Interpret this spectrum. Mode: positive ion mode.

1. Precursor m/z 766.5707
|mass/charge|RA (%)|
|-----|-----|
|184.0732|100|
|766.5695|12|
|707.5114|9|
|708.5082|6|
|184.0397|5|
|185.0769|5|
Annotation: Level 3: PC O-36:5 | C44H80NO7P | [M+H]+. Observed at 509 s.
Peak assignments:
766.5695: precursor
184.0732: C5H15NO4P+
184.0397: C11H6NO2+

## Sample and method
Mass spectrometer: maXis
Run type: blank
Method: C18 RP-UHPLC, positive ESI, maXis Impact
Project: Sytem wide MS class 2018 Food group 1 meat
